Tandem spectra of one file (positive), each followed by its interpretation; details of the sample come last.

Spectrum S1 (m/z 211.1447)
70.065 [38%] C4H8N+
86.097 [23%] C5H12N+
88.076 [18%] C4H10NO+
100.076 [26%] C5H10NO+
123.012 [38%]
141.102 [28%] C7H13N2O+ (loss of C4H6O)
154.074 [21%]
211.145 [100%] C11H19N2O2+ (precursor)
Result: Ion C11H19N2O2+, likely [M+H]+ of C11H18N2O2; structure open. Likely class: Carboxylic acids and derivatives. (p = 1.00). Observed at 1.0 min.
Possible structures for C11H18N2O2 [M+H]+ (probability): Cyclo(proline-leucine), CC(C)CC1NC(=O)C2CCCN2C1=O 20% | not listed 80%

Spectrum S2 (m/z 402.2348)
72.081 [53%] C4H10N+
86.097 [100%] C5H12N+
129.103 [33%] C6H13N2O+
133.061 [74%] C4H9N2O3+
143.118 [20%] C7H15N2O+
171.114 [22%] C8H15N2O2+
232.130 [36%] C9H18N3O4+
246.146 [14%]
270.181 [64%] C13H24N3O3+
402.235 [91%] C17H32N5O6+ (precursor)
Result: Ion C17H32N5O6+, likely [M+H]+ of C17H31N5O6; structure open. Likely class: Polypeptides. (p = 0.97). Observed at 1.0 min.
Possible structures for C17H31N5O6 [M+H]+ (probability): CCC(C)C(N)C(=O)NCC(=O)NC(C(=O)NC(CC(N)=O)C(=O)O)C(C)C (in silico) 10% | CC(C)CC(N)C(=O)NCC(=O)NC(C(=O)NC(CC(N)=O)C(=O)O)C(C)C (in silico) 6% | not listed 84%

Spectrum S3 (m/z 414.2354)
70.065 [21%] C4H8N+
86.097 [10%] C5H12N+
130.050 [9%] C5H8NO3+
143.118 [8%] C7H15N2O+
147.077 [21%] C5H11N2O3+
219.111 [8%]
244.130 [100%] C10H18N3O4+
245.133 [11%]
414.234 [6%] C18H32N5O6+ (precursor)
Result: Ion C18H32N5O6+, likely [M+H]+ of C18H31N5O6; structure open. Likely class: Polypeptides. (p = 0.98). Observed at 1.1 min.
Possible structures for C18H31N5O6 [M+H]+ (probability): CC(C)CC(NC(=O)CN)C(=O)N1CCCC1C(=O)NC(CCC(N)=O)C(=O)O (in silico) 6% | CCC(C)C(NC(=O)CN)C(=O)N1CCCC1C(=O)NC(CCC(N)=O)C(=O)O (in silico) 5% | not listed 89%

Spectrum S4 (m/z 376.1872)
70.065 [100%] C4H8N+
116.071 [48%] C5H10NO2+
136.076 [74%] C8H10NO+
167.082 [13%] C8H11N2O2+
233.129 [65%] C13H17N2O2+
244.166 [13%] C11H22N3O3+
261.124 [90%] C14H17N2O3+
262.127 [14%]
279.134 [15%] C14H19N2O4+ (loss of C5H7NO)
376.188 [33%] C19H26N3O5+ (precursor)
Result: Ion C19H26N3O5+, likely [M+H]+ of C19H25N3O5; structure open. (p = 0.98). Observed at 1.2 min.
Possible structures for C19H25N3O5 [M+H]+ (probability): Pro-Tyr-Pro, O=C(NC(Cc1ccc(O)cc1)C(=O)N1CCCC1C(=O)O)C1CCCN1 46% | Tyr-Pro-Pro, NC(Cc1ccc(O)cc1)C(=O)N1CCCC1C(=O)N1CCCC1C(=O)O 6% | not listed 48%

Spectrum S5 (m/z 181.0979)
70.065 [13%] C4H8N+
120.080 [6%] C8H10N+ (loss of CH3NO2)
125.072 [36%] C6H9N2O+ (loss of C3H4O)
153.103 [6%] C8H13N2O+ (loss of CO)
181.098 [100%] C9H13N2O2+ (precursor)
Result: Ion formula C9H13N2O2+; adduct and structure open. Possibly formed in the source. (p = 0.94). Observed at 1.2 min.

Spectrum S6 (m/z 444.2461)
70.065 [25%] C4H8N+
86.097 [12%] C5H12N+
130.050 [12%] C5H8NO3+
147.077 [31%] C5H11N2O3+
173.129 [15%] C8H17N2O2+
227.104 [6%] C10H15N2O4+
244.129 [100%] C10H18N3O4+
245.133 [11%]
444.246 [6%] C19H34N5O7+ (precursor)
Result: Ion C19H34N5O7+, likely [M+H]+ of C19H33N5O7; structure open. (p = 0.97). Observed at 1.3 min.
Possible structures for C19H33N5O7 [M+H]+ (probability): CCC(C)C(NC(=O)C(N)CO)C(=O)N1CCCC1C(=O)NC(CCC(N)=O)C(=O)O (in silico) 13% | CC(C)CC(NC(=O)C(N)CO)C(=O)N1CCCC1C(=O)NC(CCC(N)=O)C(=O)O (in silico) 6% | not listed 81%

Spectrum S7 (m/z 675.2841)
70.065 [28%] C4H8N+
157.098 [17%] C7H13N2O2+
185.092 [28%] C8H13N2O3+
217.083 [13%]
227.067 [13%]
235.093 [33%]
245.077 [27%]
332.145 [100%]
333.148 [15%]
675.282 [75%] C27H43N6O14+ (precursor)
Result: Ion formula C27H43N6O14+; adduct and structure open. Likely class: Polypeptides. (p = 0.99). Observed at 1.3 min.

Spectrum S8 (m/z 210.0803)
70.065 [8%] C4H8N+
86.097 [5%] C5H12N+
88.076 [5%] C4H10NO+ (*N1CCOCC1)
98.061 [3%] C5H8NO+
100.076 [8%] C5H10NO+ methylene-morpholinium
123.011 [11%] C3H7O3S+ (loss of C4H9NO)
183.148 [6%]
210.080 [100%] C7H16NO4S+ (precursor)
Result: 3[N-Morpholino]propane sulfonic acid, O=S(=O)(O)CCCN1CCOCC1; C7H15NO4S, [M+H]+. No standard was run. Likely class: Oxazinanes. (p = 0.91). Observed at 1.3 min.
Possible structures for C7H15NO4S [M+H]+ (probability): 3[N-Morpholino]propane sulfonic acid, O=S(=O)(O)CCCN1CCOCC1 91% | not listed 9%

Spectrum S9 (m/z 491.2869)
70.065 [26%] C4H8N+
136.076 [21%] C8H10NO+
181.098 [6%] C9H13N2O2+
182.045 [6%] C8H8NO4+
229.155 [100%] C11H21N2O3+
230.159 [10%]
232.062 [35%] C12H10NO4+
263.139 [7%] C14H19N2O3+
489.263 [8%]
491.284 [7%] C25H39N4O6+ (precursor)
Result: Ion C25H39N4O6+, likely [M+H]+ of C25H38N4O6; structure open. (p = 0.97). Observed at 1.3 min.
Possible structures for C25H38N4O6 [M+H]+ (probability): tyrosyl-l-valyl-l-prolyl-l-leucine, CC(C)CC(NC(=O)C1CCCN1C(=O)C(NC(=O)C(N)Cc1ccc(O)cc1)C(C)C)C(=O)O 14% | CCC(C)C(NC(=O)C1CCCN1C(=O)C(NC(=O)C(N)Cc1ccc(O)cc1)C(C)C)C(=O)O (in silico) 4% | not listed 82%

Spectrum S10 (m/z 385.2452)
70.066 [66%] C4H8N+
86.097 [16%] C5H12N+
110.072 [23%] C5H8N3+
127.087 [29%] C6H11N2O+
155.083 [16%] C7H11N2O2+
183.151 [9%]
215.140 [100%] C10H19N2O3+
229.155 [15%] C11H21N2O3+
272.162 [14%] C12H22N3O4+
385.245 [47%] C18H33N4O5+ (precursor)
Result: Ion C18H33N4O5+, likely [M+H]+ of C18H32N4O5; structure open. Likely class: Polypeptides. (p = 0.98). Observed at 1.4 min.

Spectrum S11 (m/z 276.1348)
70.066 [6%] C4H8N+
84.044 [22%] C4H6NO+
103.055 [5%] C8H7+
110.071 [5%] C5H8N3+
120.081 [100%] C8H10N+
121.084 [6%]
186.092 [7%] C12H12NO+ (loss of C2H6N2O2)
231.113 [28%] C13H15N2O2+ (loss of CH3NO)
259.107 [57%] C14H15N2O3+ (loss of NH3)
260.112 [9%]
Result: Ion formula C14H18N3O3+; adduct and structure open. Likely class: Carboxylic acids and derivatives. (p = 1.00). Observed at 1.5 min.
Possible structures for C14H17N3O3 [M+H]+ (probability): Cyclo(S-Phe-S-Gln), NC(=O)CCC1NC(=O)C(Cc2ccccc2)NC1=O 30% | not listed 70%

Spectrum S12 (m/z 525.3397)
70.065 [33%] C4H8N+
86.096 [13%] C5H12N+
129.102 [16%] C6H13N2O+
147.113 [20%] C6H15N2O2+
183.150 [16%]
226.155 [14%] C11H20N3O2+
244.166 [94%] C11H22N3O3+
245.168 [11%]
341.218 [51%]
525.338 [100%] C25H45N6O6+ (precursor)
Result: Ion C25H45N6O6+, likely [M+H]+ of C25H44N6O6; structure open. Likely class: Polypeptides. (p = 0.99). Observed at 1.5 min.
Possible structures for C25H44N6O6 [M+H]+ (probability): CCC(C)C(NC(=O)C(C)N)C(=O)N1CCCC1C(=O)N1CCCC1C(=O)NC(CCCCN)C(=O)O (in silico) 12% | CC(C)CC(NC(=O)C(C)N)C(=O)N1CCCC1C(=O)N1CCCC1C(=O)NC(CCCCN)C(=O)O (in silico) 7% | not listed 81%

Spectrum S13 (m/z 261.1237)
70.066 [24%] C4H8N+ pyrrolinium (proline/pyrrolidine immonium)
98.060 [12%] C5H8NO+
107.050 [65%] C7H7O+ hydroxybenzyl
113.071 [10%] C5H9N2O+
119.050 [7%] C8H7O+
136.076 [46%] C8H10NO+ tyrosine immonium
154.074 [19%]
155.082 [14%] C7H11N2O2+ (*C1N=C(O)C2CCCN2C1=O)
157.134 [7%]
261.124 [100%] C14H17N2O3+ (precursor)
Result: Putatively cyclo(tyrosyl-prolyl) (C14H16N2O3, [M+H]+): c1(O)ccc(CC2N=C(O)C3CCCN3C2=O)cc1. Compound class: Carboxylic acids and derivatives. Observed at 1.6 min.

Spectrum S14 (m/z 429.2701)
70.065 [35%] C4H8N+
86.097 [26%] C5H12N+
183.150 [12%]
203.103 [100%] C8H15N2O4+
204.106 [8%]
215.139 [21%] C10H19N2O3+
219.110 [18%] C7H15N4O4+
232.061 [13%] C12H10NO4+
233.127 [23%]
429.271 [33%] C20H37N4O6+ (precursor)
Result: Ion C20H37N4O6+, likely [M+H]+ of C20H36N4O6; structure open. Likely class: Polypeptides. (p = 0.98). Observed at 2.0 min.
Possible structures for C20H36N4O6 [M+H]+ (probability): CC(C)CC(N)C(=O)NC(CC(C)C)C(=O)N1CCCC1C(=O)NC(CO)C(=O)O (in silico) 5% | CCC(C)C(NC(=O)C(N)CC(C)C)C(=O)N1CCCC1C(=O)NC(CO)C(=O)O (in silico) 5% | CCC(C)C(N)C(=O)NC(C(=O)N1CCCC1C(=O)NC(CO)C(=O)O)C(C)CC (in silico) 3% | not listed 87%

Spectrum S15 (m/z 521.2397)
70.065 [7%] C4H8N+
107.049 [5%] C7H7O+
136.076 [15%] C8H10NO+
155.081 [5%] C7H11N2O2+
261.123 [100%] C14H17N2O3+
262.127 [14%]
Result: Ion formula C28H33N4O6+; adduct and structure open. Likely class: Carboxylic acids and derivatives. (p = 1.00). Observed at 2.0 min.

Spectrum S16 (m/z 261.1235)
70.065 [20%] C4H8N+ pyrrolinium (proline/pyrrolidine immonium)
91.054 [7%] C7H7+ benzyl/tropylium
98.060 [13%] C5H8NO+
107.049 [58%] C7H7O+ hydroxybenzyl
113.071 [9%] C5H9N2O+
119.049 [7%] C8H7O+
136.076 [47%] C8H10NO+ tyrosine immonium
154.074 [18%]
155.081 [13%] C7H11N2O2+ (*C1N=C(O)C2CCCN2C1=O)
261.123 [100%] C14H17N2O3+ (precursor)
Result: Level 2: cyclo(tyrosyl-prolyl) | C14H16N2O3 | [M+H]+ | O=C1C(Cc2ccc(O)cc2)N=C(O)C2CCCN12. Class: Organic acids and derivatives > Carboxylic acids and derivatives. Observed at 2.0 min.

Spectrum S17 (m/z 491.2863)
70.065 [28%] C4H8N+
136.076 [26%] C8H10NO+
181.097 [24%] C9H13N2O2+
229.101 [19%] C18H13+
229.155 [100%] C11H21N2O3+
230.157 [10%]
232.062 [70%] C12H10NO4+
261.123 [17%] C14H17N2O3+
283.105 [32%] C11H15N4O5+
489.262 [9%]
Result: Ion C25H39N4O6+, likely [M+H]+ of C25H38N4O6; structure open. (p = 0.96). Observed at 2.0 min.
Possible structures for C25H38N4O6 [M+H]+ (probability): tyrosyl-l-valyl-l-prolyl-l-leucine, CC(C)CC(NC(=O)C1CCCN1C(=O)C(NC(=O)C(N)Cc1ccc(O)cc1)C(C)C)C(=O)O 14% | CCC(C)C(NC(=O)C1CCCN1C(=O)C(NC(=O)C(N)Cc1ccc(O)cc1)C(C)C)C(=O)O (in silico) 4% | not listed 82%

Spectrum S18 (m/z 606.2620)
102.055 [18%] C4H8NO2+
140.071 [14%] C7H10NO2+
203.103 [63%] C8H15N2O4+
217.082 [36%] C8H13N2O5+
231.098 [29%] C9H15N2O5+
245.076 [34%]
346.125 [19%]
376.172 [14%]
475.166 [17%] C18H27N4O11+
606.260 [100%] C24H40N5O13+ (precursor)
Result: Ion C24H40N5O13+, likely [M+H]+ of C24H39N5O13; structure open. (p = 0.95). Observed at 2.1 min.

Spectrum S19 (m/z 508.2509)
70.065 [4%] C4H8N+
86.097 [14%] C5H12N+
110.071 [100%] C5H8N3+
111.074 [7%]
209.104 [4%]
227.114 [14%]
508.250 [81%] C22H34N7O7+ (precursor)
Result: Ion formula C22H34N7O7+; adduct and structure open. Likely class: Polypeptides. (p = 0.96). Observed at 2.3 min.

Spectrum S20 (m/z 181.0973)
70.066 [13%] C4H8N+
84.044 [7%] C4H6NO+ (loss of C5H7NO)
121.066 [8%] C8H9O+ (loss of CH4N2O)
125.071 [32%] C6H9N2O+ (loss of C3H4O)
127.125 [8%]
155.118 [17%]
179.119 [5%]
181.097 [100%] C9H13N2O2+ (precursor)
Result: Ion formula C9H13N2O2+; adduct and structure open. (p = 0.99). Observed at 2.3 min.

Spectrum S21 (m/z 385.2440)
70.065 [88%] C4H8N+
84.044 [17%] C4H6NO+
86.097 [20%] C5H12N+
110.071 [51%] C5H8N3+
127.087 [33%] C6H11N2O+
155.087 [28%] C12H11+
215.139 [100%] C10H19N2O3+
266.124 [13%]
272.160 [23%] C12H22N3O4+
385.244 [31%] C18H33N4O5+ (precursor)
Result: Ion C18H33N4O5+, likely [M+H]+ of C18H32N4O5; structure open. Likely class: Polypeptides. (p = 0.98). Observed at 2.6 min.
Possible structures for C18H32N4O5 [M+H]+ (probability): CC(C)CC(N)C(=O)NCC(=O)N1CCCC1C(=O)NC(C(=O)O)C(C)C (in silico) 8% | CCC(C)C(N)C(=O)NCC(=O)N1CCCC1C(=O)NC(C(=O)O)C(C)C (in silico) 4% | not listed 88%

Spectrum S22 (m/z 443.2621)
70.065 [8%] C4H8N+
86.096 [5%] C5H12N+
233.126 [100%]
234.129 [12%]
251.138 [10%]
Result: Ion formula C22H36N4NaO4+; adduct and structure open. (p = 0.97). Observed at 2.6 min.

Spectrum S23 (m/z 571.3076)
70.065 [14%] C4H8N+
133.061 [5%] C4H9N2O3+
197.129 [5%] C10H17N2O2+
213.087 [7%]
215.139 [39%] C10H19N2O3+
230.114 [100%] C9H16N3O4+
231.116 [11%]
243.134 [7%]
329.183 [5%]
571.307 [20%] C25H43N6O9+ (precursor)
Result: Ion C25H43N6O9+, likely [M+H]+ of C25H42N6O9; structure open. Likely class: Polypeptides. (p = 0.98). Observed at 2.9 min.
Possible structures for C25H42N6O9 [M+H]+ (probability): CCC(C)C(NC(=O)C(N)CCC(=O)O)C(=O)NC(C(=O)N1CCCC1C(=O)NC(CC(N)=O)C(=O)O)C(C)C 49% | not listed 51%

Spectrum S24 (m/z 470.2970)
70.065 [32%] C4H8N+
86.097 [22%] C5H12N+
130.050 [11%] C5H8NO3+
147.077 [30%] C5H11N2O3+
183.149 [53%]
211.144 [18%] C11H19N2O2+
260.160 [13%] C11H22N3O4+
324.228 [5%]
357.214 [11%]
470.297 [100%] C22H40N5O6+ (precursor)
Result: Ion C22H40N5O6+, likely [M+H]+ of C22H39N5O6; structure open. Likely class: Polypeptides. (p = 0.99). Observed at 3.0 min.

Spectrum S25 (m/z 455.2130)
70.065 [31%] C4H8N+
84.045 [8%] C4H6NO+
86.096 [4%] C5H12N+
169.133 [5%] C9H17N2O+
181.097 [11%] C9H13N2O2+
215.139 [100%] C10H19N2O3+
216.142 [10%]
229.100 [6%] C18H13+
338.136 [4%] C15H20N3O6+
455.215 [8%] C20H31N4O8+ (precursor)
Result: Ion C20H31N4O8+, likely [M+H]+ of C20H30N4O8; structure open. (p = 0.93). Observed at 3.0 min.
Possible structures for C20H30N4O8 [M+H]+ (probability): CC(C)C(NC(=O)C1CCCN1C(=O)C(CCC(=O)O)NC(=O)C1CCC(=O)N1)C(=O)O (in silico) 20% | not listed 80%

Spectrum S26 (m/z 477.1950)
70.065 [14%] C4H8N+
110.071 [17%]
229.155 [19%]
235.068 [12%]
237.120 [14%]
251.082 [56%]
263.065 [11%]
281.074 [10%]
378.128 [19%]
477.195 [100%] C20H30N4NaO8+ (precursor)
Result: Ion C20H30N4NaO8+, likely [M+Na]+ of C20H30N4O8; structure open. (p = 0.92). Observed at 3.1 min.
Possible structures for C20H30N4O8 [M+Na]+ (probability): CC(C)C(NC(=O)C1CCCN1C(=O)C(CCC(=O)O)NC(=O)C1CCC(=O)N1)C(=O)O (in silico) 15% | not listed 85%

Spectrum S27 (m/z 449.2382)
70.065 [28%] C4H8N+
72.081 [4%] C4H10N+
143.118 [5%] C7H15N2O+
279.134 [100%] C14H19N2O4+
280.137 [14%]
Result: Ion C22H33N4O6+, likely [M+H]+ of C22H32N4O6; structure open. Likely class: Polypeptides. (p = 1.00). Observed at 3.1 min.

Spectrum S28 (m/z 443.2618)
70.065 [14%] C4H8N+
86.096 [12%] C5H12N+
110.071 [6%] C5H8N3+
129.101 [6%] C6H13N2O+
211.143 [8%]
217.119 [5%]
233.126 [100%]
234.129 [11%]
244.128 [5%]
251.137 [12%]
Result: Ion formula C22H36N4NaO4+; adduct and structure open. (p = 0.97). Observed at 3.2 min.

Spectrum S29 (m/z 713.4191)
70.065 [12%] C4H8N+
115.087 [8%] C5H11N2O+
129.102 [13%] C6H13N2O+
148.061 [7%]
198.124 [16%] C9H16N3O2+
226.119 [100%] C10H16N3O3+
227.122 [12%]
339.202 [21%]
486.256 [18%]
713.417 [88%] C32H57N8O10+ (precursor)
Result: Ion C32H57N8O10+, likely [M+H]+ of C32H56N8O10; structure open. Likely class: Carboxylic acids and derivatives. (p = 0.96). Observed at 3.2 min.

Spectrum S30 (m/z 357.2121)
70.065 [65%] C4H8N+
84.044 [54%] C4H6NO+
84.081 [41%] C5H10N+
86.097 [70%] C5H12N+
102.055 [23%] C4H8NO2+
115.087 [34%] C5H11N2O+
129.102 [100%] C6H13N2O+
148.060 [73%] C5H10NO4+
226.119 [39%] C10H16N3O3+
229.155 [44%] C11H21N2O3+
Result: Ion C16H29N4O5+, likely [M+H]+ of C16H28N4O5; structure open. (p = 0.97). Observed at 3.3 min.

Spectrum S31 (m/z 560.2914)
70.065 [16%] C4H8N+
86.096 [8%] C5H12N+
203.102 [30%] C8H15N2O4+
217.118 [100%] C9H17N2O4+
218.121 [9%]
231.097 [19%] C9H15N2O5+
330.201 [6%]
344.181 [9%]
560.292 [17%] C24H42N5O10+ (precursor)
Result: Ion C24H42N5O10+, likely [M+H]+ of C24H41N5O10; structure open. Likely class: Polypeptides. (p = 0.98). Observed at 3.3 min.
Possible structures for C24H41N5O10 [M+H]+ (probability): CCC(C)C(NC(=O)C(CCC(=O)O)NC(=O)C(N)C(C)O)C(=O)N1CCCC1C(=O)NC(C(=O)O)C(C)O (in silico) 12% | CC(C)CC(NC(=O)C(CCC(=O)O)NC(=O)C(N)C(C)O)C(=O)N1CCCC1C(=O)NC(C(=O)O)C(C)O (in silico) 7% | not listed 81%

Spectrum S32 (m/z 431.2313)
70.065 [100%] C4H8N+
86.096 [44%] C5H12N+
104.053 [43%] C4H10NS+
110.072 [39%] C5H8N3+
129.103 [18%] C6H13N2O+
183.149 [37%]
247.112 [24%] C10H19N2O3S+
300.192 [18%] C14H26N3O4+
342.184 [19%] C16H28N3O3S+ (loss of C3H7NO2)
431.233 [89%] C19H35N4O5S+ (precursor)
Result: Ion C19H35N4O5S+, likely [M+H]+ of C19H34N4O5S; structure open. Likely class: Polypeptides. (p = 0.96). Observed at 3.5 min.
Possible structures for C19H34N4O5S [M+H]+ (probability): CSCCC(N)C(=O)N1CCCC1C(=O)NC(CC(C)C)C(=O)NC(C)C(=O)O (in silico) 6% | CCC(C)C(NC(=O)C1CCCN1C(=O)C(N)CCSC)C(=O)NC(C)C(=O)O (in silico) 4% | not listed 90%

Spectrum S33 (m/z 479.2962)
70.065 [17%] C4H8N+
110.071 [100%] C5H8N3+
138.067 [10%] C6H8N3O+
178.134 [52%] C10H16N3+
223.155 [64%]
224.159 [9%]
229.155 [25%] C11H21N2O3+
251.150 [83%] C12H19N4O2+
252.153 [14%]
479.297 [64%] C23H39N6O5+ (precursor)
Result: Ion formula C23H39N6O5+; adduct and structure open. Likely class: Polypeptides. (p = 1.00). Observed at 3.6 min.

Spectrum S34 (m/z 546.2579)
70.065 [62%] C4H8N+
86.096 [41%] C5H12N+
104.053 [46%] C4H10NS+
181.097 [46%] C9H13N2O2+
199.108 [31%] C9H15N2O3+
201.106 [24%] C9H17N2OS+
209.091 [33%] C10H13N2O3+
217.137 [31%]
340.132 [33%]
546.259 [100%] C23H40N5O8S+ (precursor)
Result: Ion C23H40N5O8S+, likely [M+H]+ of C23H39N5O8S; structure open. Likely class: Polypeptides. (p = 0.91). Observed at 3.6 min.

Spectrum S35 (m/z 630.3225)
70.065 [12%] C4H8N+
120.081 [7%] C8H10N+
129.102 [16%] C6H13N2O+
147.076 [34%] C5H11N2O3+
227.103 [9%]
240.134 [13%] C11H18N3O3+
244.129 [100%]
245.132 [15%]
369.192 [10%]
630.324 [85%] C30H44N7O8+ (precursor)
Result: Ion C30H44N7O8+, likely [M+H]+ of C30H43N7O8; structure open. Likely class: Polypeptides. (p = 0.98). Observed at 3.6 min.
Possible structures for C30H43N7O8 [M+H]+ (probability): NCCCCC(NC(=O)C1CCC(=O)N1)C(=O)NC(Cc1ccccc1)C(=O)N1CCCC1C(=O)NC(CCC(N)=O)C(=O)O (in silico) 23% | not listed 77%

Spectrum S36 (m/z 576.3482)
70.065 [16%] C4H8N+
110.071 [58%] C5H8N3+
116.071 [15%] C5H10NO2+
178.134 [20%] C10H16N3+
183.149 [52%]
211.144 [29%] C11H19N2O2+
223.155 [69%]
251.150 [33%]
326.208 [19%]
576.350 [100%] C28H46N7O6+ (precursor)
Result: Ion C28H46N7O6+, likely [M+H]+ of C28H45N7O6; structure open. Likely class: Polypeptides. (p = 0.99). Observed at 3.6 min.
Possible structures for C28H45N7O6 [M+H]+ (probability): CC(C)CC(NC(=O)C1CCCN1C(=O)C(CC(C)C)NC(=O)C(N)Cc1cnc[nH]1)C(=O)N1CCCC1C(=O)O 30% | CC(C)CC(N)C(=O)NC(Cc1cnc[nH]1)C(=O)N1CCCC1C(=O)NC(CC(C)C)C(=O)N1CCCC1C(=O)O (in silico) 4% | not listed 66%

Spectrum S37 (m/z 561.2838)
70.065 [44%] C4H8N+
84.081 [10%] C5H10N+
104.053 [6%] C4H10NS+
129.102 [52%] C6H13N2O+
188.071 [15%] C11H10NO2+
205.097 [19%] C11H13N2O2+
229.155 [15%] C11H21N2O3+
302.150 [81%]
303.153 [15%]
561.285 [100%] C27H41N6O5S+ (precursor)
Result: Ion C27H41N6O5S+, likely [M+H]+ of C27H40N6O5S; structure open. (p = 0.95). Observed at 3.7 min.
Possible structures for C27H40N6O5S [M+H]+ (probability): CSCCC(N)C(=O)NC(CCCCN)C(=O)N1CCCC1C(=O)NC(Cc1c[nH]c2ccccc12)C(=O)O (in silico) 20% | not listed 80%

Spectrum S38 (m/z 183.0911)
115.054 [18%] C9H7+ (loss of C3H4N2)
116.057 [2%]
129.070 [1%] C10H9+ (loss of C2H2N2)
142.065 [4%] C10H8N+ (loss of C2H3N)
156.081 [1%] C11H10N+ (loss of HCN)
167.062 [1%] C11H7N2+ (loss of CH4)
168.068 [5%]
183.092 [100%] C12H11N2+ (precursor)
Result: C12H10N2, seen as [M+H]+. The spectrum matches Harman, Cc1nccc2c1[nH]c1ccccc12 (MSI level 2). Belongs to Alkaloids and derivatives > Harmala alkaloids. Observed at 3.7 min.

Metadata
Organism or sample type: Burkholderia
MS platform: impact
Preparation in this study: Cultures grown in LB for 24 or 48 h, extracted with ethyl acetate or solid-phase extraction, resuspended in solvent; LC-MS/MS on a Bruker impact QTOF.
Sample metadata: medium: LB; strain: Burkholderia cenocepacia J2315; time: 48 h; extract: solid-phase extraction
Project: Burkholderia trimethoprim LB
